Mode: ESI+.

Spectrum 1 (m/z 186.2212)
186.2207 100 C12H28N+ (precursor)
130.1588 54 C8H20N+
57.0697 40 C4H9+
41.0388 24
74.0964 19 C4H12N+
128.1429 5 C8H18N+
72.0805 3 C4H10N+
Annotation: C12H27N, seen as [M+H]+. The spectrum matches Tributylamine, CCCCN(CCCC)CCCC (MSI level 2). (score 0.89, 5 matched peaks).

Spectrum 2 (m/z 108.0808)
108.0802 100 C7H10N+ (precursor)
67.0543 17 C5H7+
92.0493 13 C6H6N+
42.0341 9 C2H4N+
65.0382 5 C5H5+
93.0573 5 C6H7N+•
41.0382 4 C3H5+
93.0676 3
91.0397 2
43.0364 2
91.0538 1
80.0493 1 C5H6N+
106.0645 1
Annotation: Level 2: 2,6-Dimethylpyridine | C7H9N | [M+H]+ | Cc1cccc(C)n1. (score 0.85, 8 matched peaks).

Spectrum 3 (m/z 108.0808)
108.0808 100 C7H10N+ (precursor)
92.0490 25 C6H6N+
41.0386 21 C3H5+
65.0379 20 C5H5+
67.0537 19 C5H7+
93.0563 11 C6H7N+•
81.0549 3
80.0500 1 C5H6N+
Annotation: C7H9N, seen as [M+H]+. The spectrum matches 2,6-Dimethylpyridine, Cc1cccc(C)n1 (MSI level 2). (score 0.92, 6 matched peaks).

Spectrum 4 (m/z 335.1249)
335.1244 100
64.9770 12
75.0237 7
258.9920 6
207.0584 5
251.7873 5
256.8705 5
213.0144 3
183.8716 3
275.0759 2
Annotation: No annotation.

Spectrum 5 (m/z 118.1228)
44.0500 100 C2H6N+
72.0808 63 C4H10N+
100.1118 50 C6H14N+
45.0339 47 C2H5O+
118.1223 28 C6H16NO+ (precursor)
74.0962 27 C4H12N+
58.0651 13 C3H8N+
46.0654 9 C2H8N+
59.0733 6
Annotation: Level 2: N,N-Diethylethanolamine | C6H15NO | [M+H]+ | CCN(CC)CCO. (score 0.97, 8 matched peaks).

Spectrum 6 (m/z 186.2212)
186.2214 100 C12H28N+ (precursor)
130.1590 52 C8H20N+
57.0702 33 C4H9+
74.0964 28 C4H12N+
41.0390 10
86.0960 5 C5H12N+
128.1436 3 C8H18N+
Annotation: Tributylamine, C12H27N, [M+H]+, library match (level 2). SMILES CCCCN(CCCC)CCCC. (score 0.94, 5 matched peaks).

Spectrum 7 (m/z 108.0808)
108.0813 100 C7H10N+ (precursor)
67.0535 23 C5H7+
41.0391 17 C3H5+
65.0400 10
92.0500 9 C6H6N+
42.0341 9 C2H4N+
80.0488 7 C5H6N+
93.0585 7
66.0461 5
81.0694 5 C6H9+
106.0650 4
68.0487 3 C4H6N+
40.0307 3
46.0372 3
81.0335 3
53.0393 3 C4H5+
79.0536 2 C6H7+
91.0543 2 C7H7+
Annotation: The ion is C7H10N+. Likely class: Pyridines and derivatives. Estimated probability 1.00.

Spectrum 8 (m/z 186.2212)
186.2205 100 C12H28N+ (precursor)
130.1586 62 C8H20N+
57.0698 25 C4H9+
74.0965 20 C4H12N+
41.0386 16
128.1418 4
86.0962 3 C5H12N+
Annotation: Neutral formula C12H27N ([M+H]+); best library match Tributylamine, SMILES CCCCN(CCCC)CCCC. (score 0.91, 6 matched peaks).

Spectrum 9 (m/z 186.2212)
186.2211 100 C12H28N+ (precursor)
130.1591 57 C8H20N+
57.0701 48 C4H9+
74.0968 27 C4H12N+
41.0391 15
86.0962 6 C5H12N+
Annotation: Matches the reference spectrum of Tributylamine. Formula C12H27N, ion [M+H]+, structure CCCCN(CCCC)CCCC. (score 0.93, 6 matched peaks).

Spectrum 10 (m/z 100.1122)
44.0501 100 C2H6N+
58.0292 39
72.0812 33 C4H10N+
55.0546 32 C4H7+
100.1112 15 C6H14N+ (precursor)
72.9373 15
69.0344 12
41.0395 4 C3H5+
71.0496 4
71.9289 4
Annotation: Likely formula C6H13N ([M+H]+, ion C6H14N+). Estimated probability 0.97.
Possible structures for C6H13N [M+H]+ (probability): CC1CCCCN1 (13%); Cyclohexylamine, NC1CCCCC1 (6%); 2,5-dimethylpyrrolidine, CC1CCC(C)N1 (3%); other (78%)

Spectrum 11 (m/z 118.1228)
44.0500 100 C2H6N+
72.0809 80 C4H10N+
100.1121 69 C6H14N+
45.0340 52 C2H5O+
74.0964 26 C4H12N+
118.1224 25 C6H16NO+ (precursor)
58.0650 18 C3H8N+
59.0727 12
46.0654 10 C2H8N+
Annotation: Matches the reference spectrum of N,N-Diethylethanolamine. Formula C6H15NO, ion [M+H]+, structure CCN(CC)CCO. Belongs to Organic nitrogen compounds / Organonitrogen compounds. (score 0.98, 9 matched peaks).

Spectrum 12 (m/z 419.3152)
71.0864 100 C5H11+
149.0228 88 C8H5O3+
57.0698 65 C4H9+
85.1017 40 C6H13+
239.0770 12
43.0541 11 C3H7+
64.9775 9
220.9313 5
369.7993 4
Annotation: C26H42O4, seen as [M+H]+. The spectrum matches Bis(3,5,5-trimethylhexyl) phthalate, CC(CCOC(=O)c1ccccc1C(=O)OCCC(C)CC(C)(C)C)CC(C)(C)C (MSI level 2). Could also be Maxacalcitol (C=C1C(=CC=C2CCCC3(C)C2CCC3C(C)OCCC(C)(C)O)CC(O)CC1O). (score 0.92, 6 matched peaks).

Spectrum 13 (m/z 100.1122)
44.0503 100 C2H6N+
58.0292 54
55.0545 49 C4H7+
72.0806 38 C4H10N+
100.1123 17 C6H14N+ (precursor)
72.9356 14
41.0389 14 C3H5+
71.9287 12
70.0649 8 C4H8N+
56.0488 5 C3H6N+
43.0542 5 C3H7+
Annotation: Likely formula C6H13N ([M+H]+, ion C6H14N+). Estimated probability 0.97.
Possible structures for C6H13N [M+H]+ (probability): CC1CCCCN1 (13%); Cyclohexylamine, NC1CCCCC1 (6%); 2,5-dimethylpyrrolidine, CC1CCC(C)N1 (3%); other (78%)

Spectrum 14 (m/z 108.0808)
108.0808 100 C7H10N+ (precursor)
41.0388 23 C3H5+
65.0387 22 C5H5+
67.0540 11 C5H7+
92.0500 11 C6H6N+
79.0534 6 C6H7+
42.0338 5 C2H4N+
82.0649 4
81.0551 2
62.9990 2
51.0221 2
93.0522 2
Annotation: [M+H]+ of C7H9N. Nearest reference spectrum 2,6-Dimethylpyridine, Cc1cccc(C)n1; the fit is partial, so an isomer is as likely. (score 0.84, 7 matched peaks).

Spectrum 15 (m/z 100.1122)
44.0496 100 C2H6N+
72.0810 49 C4H10N+
100.1117 36 C6H14N+ (precursor)
55.0547 25 C4H7+
41.0385 18 C3H5+
72.9368 12
69.0340 11
58.0287 11
71.9281 9
83.0852 9 C6H11+
55.9333 5
45.0344 5
69.0695 5 C5H9+
72.0454 4
82.0649 4
Annotation: Likely formula C6H13N ([M+H]+, ion C6H14N+). Estimated probability 0.97.
Possible structures for C6H13N [M+H]+ (probability): CC1CCCCN1 (13%); Cyclohexylamine, NC1CCCCC1 (6%); 2,5-dimethylpyrrolidine, CC1CCC(C)N1 (3%); other (78%)

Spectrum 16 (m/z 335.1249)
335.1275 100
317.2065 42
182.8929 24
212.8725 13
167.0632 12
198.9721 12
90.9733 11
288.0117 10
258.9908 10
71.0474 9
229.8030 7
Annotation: Unknown.

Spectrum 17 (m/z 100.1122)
44.0500 100 C2H6N+
72.0807 58 C4H10N+
58.0291 52
100.1120 37 C6H14N+ (precursor)
55.0538 33 C4H7+
41.0388 17 C3H5+
72.9371 14
83.0865 10
71.9296 8
56.0500 8 C3H6N+
45.0332 5
69.0332 5
98.0969 4
71.0479 4
Annotation: Likely formula C6H13N ([M+H]+, ion C6H14N+). Estimated probability 0.97.
Possible structures for C6H13N [M+H]+ (probability): CC1CCCCN1 (13%); Cyclohexylamine, NC1CCCCC1 (6%); 2,5-dimethylpyrrolidine, CC1CCC(C)N1 (3%); other (78%)

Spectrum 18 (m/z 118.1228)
44.0499 100 C2H6N+
72.0810 82 C4H10N+
45.0339 48 C2H5O+
100.1116 48 C6H14N+
74.0967 29 C4H12N+
118.1221 25 C6H16NO+ (precursor)
58.0654 22 C3H8N+
46.0654 9 C2H8N+
59.0738 9
Annotation: Level 2: N,N-Diethylethanolamine | C6H15NO | [M+H]+ | CCN(CC)CCO. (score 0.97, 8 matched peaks).

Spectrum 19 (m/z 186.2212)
186.2207 100 C12H28N+ (precursor)
130.1590 57 C8H20N+
57.0704 38 C4H9+
41.0391 23 C3H5+
74.0962 20 C4H12N+
86.0981 6
128.1426 5 C8H18N+
72.0816 4 C4H10N+
Annotation: The ion is C12H28N+. Likely class: Organonitrogen compounds. Estimated probability 1.00.

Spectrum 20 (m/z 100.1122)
44.0499 100 C2H6N+
72.0807 48 C4H10N+
55.0544 24 C4H7+
58.0287 21
100.1121 17 C6H14N+ (precursor)
72.9377 14
71.9294 12
71.9521 8
70.0654 8 C4H8N+
69.0337 7
55.9343 7
41.0392 5 C3H5+
Annotation: Likely formula C6H13N ([M+H]+, ion C6H14N+). Estimated probability 0.97.
Possible structures for C6H13N [M+H]+ (probability): CC1CCCCN1 (13%); Cyclohexylamine, NC1CCCCC1 (6%); 2,5-dimethylpyrrolidine, CC1CCC(C)N1 (3%); other (78%)

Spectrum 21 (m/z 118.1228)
44.0497 100 C2H6N+
72.0807 71 C4H10N+
100.1119 48 C6H14N+
45.0338 40 C2H5O+
118.1216 33 C6H16NO+ (precursor)
58.0652 18 C3H8N+
74.0962 18 C4H12N+
46.0647 12 C2H8N+
59.0733 10
Annotation: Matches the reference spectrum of N,N-Diethylethanolamine. Formula C6H15NO, ion [M+H]+, structure N(CC)(CC)CCO. Belongs to Organonitrogen compounds. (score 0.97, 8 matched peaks).

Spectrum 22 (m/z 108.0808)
108.0804 100 C7H10N+ (precursor)
67.0542 30 C5H7+
65.0381 13 C5H5+
41.0392 12 C3H5+
92.0490 12 C6H6N+
80.0491 7 C5H6N+
93.0562 6 C6H7N+•
42.0345 5 C2H4N+
81.0573 4
53.0385 2
Annotation: Neutral formula C7H9N ([M+H]+); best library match 2,6-Dimethylpyridine, SMILES Cc1cccc(C)n1. Belongs to Pyridines and derivatives. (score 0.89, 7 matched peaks).

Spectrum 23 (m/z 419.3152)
71.0859 100 C5H11+
149.0228 86 C8H5O3+
57.0702 66 C4H9+
85.1012 38 C6H13+
43.0547 17 C3H7+
64.9775 6
354.8179 6
127.1464 6
132.9964 6
238.1255 6
278.8035 4
Annotation: Putatively Bis(3,5,5-trimethylhexyl) phthalate (C26H42O4, [M+H]+): CC(CCOC(=O)c1ccccc1C(=O)OCCC(C)CC(C)(C)C)CC(C)(C)C Could also be Maxacalcitol (C=C1C(=CC=C2CCCC3(C)C2CCC3C(C)OCCC(C)(C)O)CC(O)CC1O). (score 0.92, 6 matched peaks).

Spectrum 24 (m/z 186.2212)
186.2208 100 C12H28N+ (precursor)
130.1584 42 C8H20N+
57.0703 32 C4H9+
41.0389 20 C3H5+
74.0962 11 C4H12N+
128.1413 4
72.0817 2
81.9484 2
Annotation: The ion is C12H28N+. Likely class: Organonitrogen compounds. Estimated probability 1.00.

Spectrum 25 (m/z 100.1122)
44.0501 100 C2H6N+
58.0287 62
72.0813 62 C4H10N+
55.0549 61 C4H7+
100.1112 34 C6H14N+ (precursor)
41.0389 20 C3H5+
69.0339 13
55.9349 13
42.0337 12 C2H4N+
70.0659 11 C4H8N+
58.0653 8 C3H8N+
98.0608 5
71.9285 5
83.0858 4 C6H11+
Annotation: Likely formula C6H13N ([M+H]+, ion C6H14N+). Estimated probability 0.97.
Possible structures for C6H13N [M+H]+ (probability): CC1CCCCN1 (13%); Cyclohexylamine, NC1CCCCC1 (6%); 2,5-dimethylpyrrolidine, CC1CCC(C)N1 (3%); other (78%)

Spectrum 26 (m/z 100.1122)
44.0501 100 C2H6N+
72.0809 49 C4H10N+
100.1117 39 C6H14N+ (precursor)
58.0291 30
55.0544 23 C4H7+
72.9371 13
42.0340 12 C2H4N+
41.0383 11 C3H5+
71.9298 10
70.0654 6 C4H8N+
69.0344 6
Annotation: Likely formula C6H13N ([M+H]+, ion C6H14N+). Estimated probability 0.97.
Possible structures for C6H13N [M+H]+ (probability): CC1CCCCN1 (13%); Cyclohexylamine, NC1CCCCC1 (6%); 2,5-dimethylpyrrolidine, CC1CCC(C)N1 (3%); other (78%)

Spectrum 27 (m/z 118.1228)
44.0500 100 C2H6N+
72.0809 80 C4H10N+
100.1121 50 C6H14N+
45.0340 44 C2H5O+
118.1226 40 C6H16NO+ (precursor)
74.0968 31 C4H12N+
58.0653 17 C3H8N+
59.0731 15
70.0647 6 C4H8N+
46.0660 4 C2H8N+
Annotation: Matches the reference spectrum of N,N-Diethylethanolamine. Formula C6H15NO, ion [M+H]+, structure CCN(CC)CCO. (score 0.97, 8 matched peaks).

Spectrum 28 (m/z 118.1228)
44.0501 100 C2H6N+
72.0810 80 C4H10N+
100.1120 70 C6H14N+
45.0341 55 C2H5O+
118.1227 30 C6H16NO+ (precursor)
74.0967 30 C4H12N+
58.0656 24 C3H8N+
46.0654 15 C2H8N+
59.0731 11
Annotation: Level 2: N,N-Diethylethanolamine | C6H15NO | [M+H]+ | CCN(CC)CCO. (Organic nitrogen compounds / Organonitrogen compounds). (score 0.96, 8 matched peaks).

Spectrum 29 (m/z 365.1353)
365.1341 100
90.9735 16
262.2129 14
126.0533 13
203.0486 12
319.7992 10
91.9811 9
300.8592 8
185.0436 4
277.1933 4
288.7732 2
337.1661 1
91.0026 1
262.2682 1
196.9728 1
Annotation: Unknown.

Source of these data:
Organism: Homo sapiens
Acquired on: 6545 Q-TOF LC/MS
Study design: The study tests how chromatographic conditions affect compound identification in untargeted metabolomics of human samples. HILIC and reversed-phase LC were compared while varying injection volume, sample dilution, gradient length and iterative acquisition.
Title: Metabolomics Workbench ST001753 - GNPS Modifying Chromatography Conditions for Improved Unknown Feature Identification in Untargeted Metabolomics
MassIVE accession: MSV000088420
